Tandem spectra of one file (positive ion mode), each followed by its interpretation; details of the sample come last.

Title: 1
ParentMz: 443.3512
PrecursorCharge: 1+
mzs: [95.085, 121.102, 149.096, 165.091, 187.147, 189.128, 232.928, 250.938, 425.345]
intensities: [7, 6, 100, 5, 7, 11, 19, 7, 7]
ion: ["C7H11+", "C9H13+", "C10H13O+", "C10H13O2+", "C14H19+", "C13H17O+", null, null, null]
Result: Ion formula C29H47O3+; adduct and structure open. Class: Prenol lipids. (p = 0.95). Retention 367 s.
Candidates for C29H46O3 [M+H]+, with the chance of each: CCCCCCCCCCCC=CCC1(C)CCc2c(C)c(OC(C)=O)c(C)c(C)c2O1: 4%; CC(=CCCC1(C)CCc2c(C)cc(C)c(C)c2O1)CCCC(C)CCCC(C)C(=O)O (in silico): 4%; CC(C)=CCCC(C)=CCCC(C)=CCCC(C)(O)CCc1c(C)c(O)c(C)c(C)c1O: 3%; something else: 89%

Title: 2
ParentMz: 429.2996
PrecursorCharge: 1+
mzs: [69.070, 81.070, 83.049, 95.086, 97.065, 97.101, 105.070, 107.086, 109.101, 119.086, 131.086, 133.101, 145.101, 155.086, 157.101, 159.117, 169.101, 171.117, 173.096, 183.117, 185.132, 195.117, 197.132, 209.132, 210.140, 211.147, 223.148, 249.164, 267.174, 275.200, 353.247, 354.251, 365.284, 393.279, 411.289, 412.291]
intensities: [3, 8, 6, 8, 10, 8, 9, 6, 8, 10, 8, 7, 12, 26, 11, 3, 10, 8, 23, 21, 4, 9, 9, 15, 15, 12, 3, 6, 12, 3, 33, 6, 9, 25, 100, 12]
ion: [null, "C6H9+", "C5H7O+", "C7H11+", "C6H9O+", "C7H13+", "C8H9+", "C8H11+", "C8H13+", "C9H11+", "C10H11+", "C10H13+", "C11H13+", "C12H11+", "C12H13+", null, "C13H13+", "C13H15+", "C12H13O+", "C14H15+", null, "C15H15+", "C15H17+", "C16H17+", "C16H18+•", "C16H19+", null, null, "C19H23O+", null, "C24H33O2+", null, "C26H37O+", "C27H37O2+", "C27H39O3+", null]
Result: Ion formula C27H41O4+; adduct and structure open. (p = 1.00). Retention 368 s.

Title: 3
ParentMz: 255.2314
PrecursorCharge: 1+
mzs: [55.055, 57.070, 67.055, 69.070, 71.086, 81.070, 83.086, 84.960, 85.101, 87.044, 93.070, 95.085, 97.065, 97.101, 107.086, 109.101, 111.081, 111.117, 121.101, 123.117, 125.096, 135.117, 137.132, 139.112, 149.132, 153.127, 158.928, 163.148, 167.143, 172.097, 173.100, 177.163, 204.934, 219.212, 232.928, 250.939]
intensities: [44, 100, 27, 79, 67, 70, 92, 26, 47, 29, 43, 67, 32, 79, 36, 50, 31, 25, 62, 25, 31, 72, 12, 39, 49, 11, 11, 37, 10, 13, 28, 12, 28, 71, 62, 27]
ion: ["C4H7+", "C4H9+", "C5H7+", "C5H9+", "C5H11+", "C6H9+", "C6H11+", null, "C6H13+", "C4H7O2+", "C7H9+", "C7H11+", "C6H9O+", "C7H13+", "C8H11+", "C8H13+", "C7H11O+", "C8H15+", "C9H13+", "C9H15+", "C8H13O+", "C10H15+", "C10H17+", "C9H15O+", null, "C10H17O+", null, null, "C11H19O+", null, null, "C13H21+", null, "C16H27+", null, null]
Result: Ion formula C16H31O2+; adduct and structure open. (p = 1.00). Retention 369 s.

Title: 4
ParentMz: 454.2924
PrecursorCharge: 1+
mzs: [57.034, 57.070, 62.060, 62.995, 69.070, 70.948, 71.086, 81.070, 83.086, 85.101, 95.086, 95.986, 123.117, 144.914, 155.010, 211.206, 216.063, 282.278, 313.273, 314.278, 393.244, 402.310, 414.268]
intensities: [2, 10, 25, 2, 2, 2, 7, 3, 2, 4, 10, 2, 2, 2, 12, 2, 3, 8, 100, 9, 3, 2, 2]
ion: [null, "C4H9+", "C2H8NO+", null, null, null, "C5H11+", null, null, "C6H13+", "C7H11+", null, null, null, "C3H8O5P+", null, null, "C18H36NO+", "C19H37O3+", null, null, null, null]
Result: LPE 16:0, C21H44NO7P, [M+H]+; lysophosphatidylethanolamine by its class-specific fragments. The spectrum gives chain length, not branching or attachment site. Retention 371 s.

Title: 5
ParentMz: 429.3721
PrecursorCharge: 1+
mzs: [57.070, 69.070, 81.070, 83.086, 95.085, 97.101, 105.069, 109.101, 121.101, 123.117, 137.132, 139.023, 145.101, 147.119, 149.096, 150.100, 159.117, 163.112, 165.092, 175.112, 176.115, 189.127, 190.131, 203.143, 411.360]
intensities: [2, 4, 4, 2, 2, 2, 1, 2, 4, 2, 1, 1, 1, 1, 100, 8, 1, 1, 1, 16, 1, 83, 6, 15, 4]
ion: [null, "C5H9+", "C6H9+", null, null, null, null, null, null, null, null, null, null, null, "C10H13O+", null, null, null, null, "C12H15O+", null, "C13H17O+", null, "C14H19O+", "C29H47O+"]
Result: Ion formula C29H49O2+; adduct and structure open. (p = 1.00). Retention 373 s.

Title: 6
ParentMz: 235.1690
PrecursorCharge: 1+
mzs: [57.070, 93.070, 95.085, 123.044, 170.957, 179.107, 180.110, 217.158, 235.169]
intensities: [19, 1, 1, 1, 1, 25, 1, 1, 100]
ion: ["C4H9+", null, null, null, null, "C11H15O2+", null, null, "precursor"]
Result: Ion formula C15H23O2+; adduct and structure open. (p = 1.00). Retention 375 s.

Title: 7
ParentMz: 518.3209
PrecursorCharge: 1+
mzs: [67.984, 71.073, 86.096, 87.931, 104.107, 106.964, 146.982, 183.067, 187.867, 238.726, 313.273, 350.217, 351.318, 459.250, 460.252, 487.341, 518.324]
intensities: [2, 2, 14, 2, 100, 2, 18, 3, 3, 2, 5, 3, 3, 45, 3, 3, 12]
ion: [null, null, "C5H12N+", null, "C5H14NO+", null, "C2H5NaO4P+", null, null, null, "C19H37O3+", null, null, "C21H41NaO7P+", null, null, "precursor"]
Result: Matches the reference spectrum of LPC 16:0: C24H50NO7P, ion [M+Na]+. Retention 376 s.

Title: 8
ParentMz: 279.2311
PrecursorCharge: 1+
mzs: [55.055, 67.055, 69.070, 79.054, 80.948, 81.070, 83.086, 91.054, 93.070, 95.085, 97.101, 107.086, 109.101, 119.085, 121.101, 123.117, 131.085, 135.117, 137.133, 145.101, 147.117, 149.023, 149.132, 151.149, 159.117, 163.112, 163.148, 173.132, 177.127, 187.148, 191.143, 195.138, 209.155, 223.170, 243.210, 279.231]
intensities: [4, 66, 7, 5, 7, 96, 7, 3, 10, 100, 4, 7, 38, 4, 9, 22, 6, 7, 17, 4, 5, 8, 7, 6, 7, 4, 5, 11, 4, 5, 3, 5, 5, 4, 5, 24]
ion: [null, "C5H7+", "C5H9+", "C6H7+", null, "C6H9+", "C6H11+", null, "C7H9+", "C7H11+", null, "C8H11+", "C8H13+", "C9H11+", "C9H13+", "C9H15+", "C10H11+", "C10H15+", "C10H17+", null, "C11H15+", null, "C11H17+", "C11H19+", null, "C11H15O+", "C12H19+", null, null, null, null, "C12H19O2+", "C13H21O2+", "C14H23O2+", "C18H27+", "precursor"]
Result: Ion formula C18H31O2+; adduct and structure open. (p = 1.00). Retention 376 s.

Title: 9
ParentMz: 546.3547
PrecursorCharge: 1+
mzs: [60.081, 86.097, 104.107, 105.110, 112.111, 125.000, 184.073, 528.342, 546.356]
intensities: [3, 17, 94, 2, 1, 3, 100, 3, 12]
ion: [null, "C5H12N+", "C5H14NO+", null, null, null, "C5H15NO4P+", null, "precursor"]
Result: lysophosphatidylcholine; LPC 20:3; C28H52NO7P; [M+H]+. Retention 376 s.

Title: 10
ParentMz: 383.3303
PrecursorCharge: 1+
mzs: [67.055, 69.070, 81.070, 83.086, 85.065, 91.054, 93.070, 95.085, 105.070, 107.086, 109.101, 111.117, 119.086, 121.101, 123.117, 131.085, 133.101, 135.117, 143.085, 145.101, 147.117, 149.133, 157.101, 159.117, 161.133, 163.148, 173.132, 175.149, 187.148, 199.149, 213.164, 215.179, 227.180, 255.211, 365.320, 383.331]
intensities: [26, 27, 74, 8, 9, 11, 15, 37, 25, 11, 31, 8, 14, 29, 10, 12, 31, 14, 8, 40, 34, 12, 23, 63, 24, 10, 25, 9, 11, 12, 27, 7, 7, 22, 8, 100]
ion: ["C5H7+", "C5H9+", "C6H9+", "C6H11+", "C5H9O+", "C7H7+", "C7H9+", "C7H11+", "C8H9+", "C8H11+", "C8H13+", "C8H15+", "C9H11+", "C9H13+", "C9H15+", "C10H11+", "C10H13+", "C10H15+", "C11H11+", "C11H13+", "C11H15+", "C11H17+", "C12H13+", "C12H15+", "C12H17+", "C12H19+", "C13H17+", "C13H19+", "C14H19+", "C15H19+", "C16H21+", "C16H23+", "C17H23+", "C19H27+", "C27H41+", "precursor"]
Result: Ion formula C27H43O+; adduct and structure open. (p = 1.00). Retention 379 s.

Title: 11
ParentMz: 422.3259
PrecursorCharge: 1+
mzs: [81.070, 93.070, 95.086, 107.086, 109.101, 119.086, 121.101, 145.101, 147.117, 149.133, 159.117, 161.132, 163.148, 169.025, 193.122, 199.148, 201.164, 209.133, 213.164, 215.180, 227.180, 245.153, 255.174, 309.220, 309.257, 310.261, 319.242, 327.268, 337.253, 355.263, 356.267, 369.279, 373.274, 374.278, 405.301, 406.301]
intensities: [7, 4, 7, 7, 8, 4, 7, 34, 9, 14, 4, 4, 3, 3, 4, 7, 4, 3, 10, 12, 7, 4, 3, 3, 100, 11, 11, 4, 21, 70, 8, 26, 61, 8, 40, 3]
ion: ["C6H9+", null, "C7H11+", "C8H11+", "C8H13+", null, "C9H13+", "C11H13+", "C11H15+", "C11H17+", "C12H15+", null, null, null, null, "C15H19+", "C15H21+", null, "C16H21+", "C16H23+", "C17H23+", null, null, null, "C23H33+", null, "C24H31+", "C23H35O+", "C24H33O+", "C24H35O2+", null, "C25H37O2+", "C24H37O3+", null, "C25H41O4+", null]
Result: Ion formula C25H44NO4+; adduct and structure open. Class: Steroids and steroid derivatives. (p = 1.00). Retention 381 s.

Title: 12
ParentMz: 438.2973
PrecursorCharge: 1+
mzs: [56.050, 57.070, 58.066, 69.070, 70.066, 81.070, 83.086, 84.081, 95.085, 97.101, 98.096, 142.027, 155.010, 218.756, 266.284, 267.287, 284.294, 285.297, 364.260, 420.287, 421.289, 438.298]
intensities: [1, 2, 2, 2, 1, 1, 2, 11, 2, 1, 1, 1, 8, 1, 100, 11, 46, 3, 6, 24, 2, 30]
ion: [null, null, null, null, null, "C6H9+", "C6H11+", "C5H10N+", "C7H11+", "C7H13+", "C6H12N+", "C2H9NO4P+", "C3H8O5P+", null, "C18H36N+", null, "C18H38NO+", null, "C18H39NO4P+", "C21H43NO5P+", null, "precursor"]
Result: [M+H]+ of LPE O-16:1, C21H44NO6P; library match, given at the level the spectrum supports. Retention 381 s.

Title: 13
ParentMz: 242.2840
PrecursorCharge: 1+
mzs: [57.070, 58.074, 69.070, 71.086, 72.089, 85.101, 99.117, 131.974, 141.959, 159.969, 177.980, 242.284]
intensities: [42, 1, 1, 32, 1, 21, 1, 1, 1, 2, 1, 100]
ion: ["C4H9+", null, null, "C5H11+", null, "C6H13+", null, null, null, null, null, "precursor"]
Result: Ion formula C16H36N+; adduct and structure open. (p = 1.00). Retention 384 s.

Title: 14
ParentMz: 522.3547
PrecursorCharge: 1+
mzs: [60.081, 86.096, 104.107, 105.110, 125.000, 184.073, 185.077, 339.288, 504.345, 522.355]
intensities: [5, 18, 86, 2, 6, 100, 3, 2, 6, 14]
ion: ["C3H10N+", "C5H12N+", "C5H14NO+", null, "C2H6O4P+", "C5H15NO4P+", null, null, "C26H51NO6P+", "precursor"]
Result: lysophosphatidylcholine; LPC 18:1; C26H52NO7P; [M+H]+. Retention 384 s.

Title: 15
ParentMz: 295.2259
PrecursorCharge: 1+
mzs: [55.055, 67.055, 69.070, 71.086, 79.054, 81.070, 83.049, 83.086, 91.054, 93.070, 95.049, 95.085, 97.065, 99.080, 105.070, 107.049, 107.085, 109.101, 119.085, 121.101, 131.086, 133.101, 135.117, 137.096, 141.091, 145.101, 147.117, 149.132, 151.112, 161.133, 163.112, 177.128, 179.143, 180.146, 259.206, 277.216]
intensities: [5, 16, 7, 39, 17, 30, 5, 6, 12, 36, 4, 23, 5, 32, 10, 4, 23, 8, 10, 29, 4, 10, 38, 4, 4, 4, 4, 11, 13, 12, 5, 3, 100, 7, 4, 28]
ion: ["C4H7+", "C5H7+", "C5H9+", "C5H11+", "C6H7+", "C6H9+", "C5H7O+", "C6H11+", "C7H7+", "C7H9+", "C6H7O+", "C7H11+", "C6H9O+", "C6H11O+", "C8H9+", "C7H7O+", "C8H11+", "C8H13+", "C9H11+", "C9H13+", "C10H11+", "C10H13+", "C10H15+", "C9H13O+", "C8H13O2+", "C11H13+", "C11H15+", "C11H17+", "C10H15O+", "C12H17+", "C11H15O+", "C12H17O+", "C12H19O+", null, null, "C18H29O2+"]
Result: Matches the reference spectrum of FA 18:3;O: C18H30O3, ion [M+H]+. Retention 386 s.

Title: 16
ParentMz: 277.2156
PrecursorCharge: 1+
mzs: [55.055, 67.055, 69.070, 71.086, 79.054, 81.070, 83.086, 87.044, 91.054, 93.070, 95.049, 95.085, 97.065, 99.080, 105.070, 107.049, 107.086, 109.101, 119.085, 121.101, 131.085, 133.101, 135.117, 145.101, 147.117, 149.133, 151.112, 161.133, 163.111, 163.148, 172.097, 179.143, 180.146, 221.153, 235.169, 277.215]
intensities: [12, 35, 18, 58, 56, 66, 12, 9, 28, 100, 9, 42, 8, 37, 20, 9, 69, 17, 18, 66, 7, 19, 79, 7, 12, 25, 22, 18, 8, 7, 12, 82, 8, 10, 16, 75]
ion: ["C4H7+", "C5H7+", "C5H9+", "C5H11+", "C6H7+", "C6H9+", "C6H11+", "C4H7O2+", "C7H7+", "C7H9+", "C6H7O+", "C7H11+", "C6H9O+", "C6H11O+", "C8H9+", "C7H7O+", "C8H11+", "C8H13+", "C9H11+", "C9H13+", "C10H11+", "C10H13+", "C10H15+", "C11H13+", "C11H15+", "C11H17+", "C10H15O+", "C12H17+", "C11H15O+", "C12H19+", null, "C12H19O+", null, "C14H21O2+", "C15H23O2+", "precursor"]
Result: Ion formula C18H29O2+; adduct and structure open. (p = 1.00). Retention 387 s.

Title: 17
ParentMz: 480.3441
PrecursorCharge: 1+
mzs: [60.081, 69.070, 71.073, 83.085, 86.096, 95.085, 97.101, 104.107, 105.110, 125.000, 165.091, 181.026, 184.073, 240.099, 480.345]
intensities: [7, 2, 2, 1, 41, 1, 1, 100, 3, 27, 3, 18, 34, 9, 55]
ion: ["C3H10N+", null, null, null, "C5H12N+", null, null, "C5H14NO+", null, "C2H6O4P+", null, "C5H10O5P+", "C5H15NO4P+", "C8H19NO5P+", "precursor"]
Result: Ion formula C24H51NO6P+; adduct and structure open. (p = 1.00). Retention 387 s.

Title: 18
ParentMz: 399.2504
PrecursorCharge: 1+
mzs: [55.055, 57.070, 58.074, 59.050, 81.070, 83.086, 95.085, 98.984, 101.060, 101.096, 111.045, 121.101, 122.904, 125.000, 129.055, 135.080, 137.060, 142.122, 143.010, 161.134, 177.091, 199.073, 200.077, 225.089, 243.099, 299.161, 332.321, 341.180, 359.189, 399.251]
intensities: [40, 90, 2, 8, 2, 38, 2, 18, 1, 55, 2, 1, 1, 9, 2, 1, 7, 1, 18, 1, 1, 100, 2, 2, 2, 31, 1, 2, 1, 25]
ion: ["C4H7+", "C4H9+ from *CCCC", null, "C3H7O+", null, "C6H11+", null, "H4O4P+", null, "C6H13O+ from *CCOCCCC", null, null, null, "C2H6O4P+", null, null, "C8H9O2+", null, "C2H8O5P+", null, null, "C6H16O5P+", null, null, null, "C12H28O6P+ from *OP(=O)(OCCOCCCC)OCCOCCCC", null, null, null, "precursor"]
Result: C18H39O7P, seen as [M+H]+; assigned to Tri(butoxyethyl)phosphate, CCCCOCCOP(=O)(OCCOCCCC)OCCOCCCC. (p = 0.97). Retention 387 s.
Candidates for C18H39O7P [M+H]+, with the chance of each: Tri(butoxyethyl)phosphate, CCCCOCCOP(=O)(OCCOCCCC)OCCOCCCC: 97%; something else: 3%

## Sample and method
Source: Mus musculus
Mass spectrometer: Q Exactive
Preparation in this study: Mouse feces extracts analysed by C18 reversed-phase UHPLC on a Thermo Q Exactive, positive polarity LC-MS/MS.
Sample metadata: genotype: Fpr1 knockout; material: feces; medium: high-fat diet
Project: SEED - Fpr1
Repository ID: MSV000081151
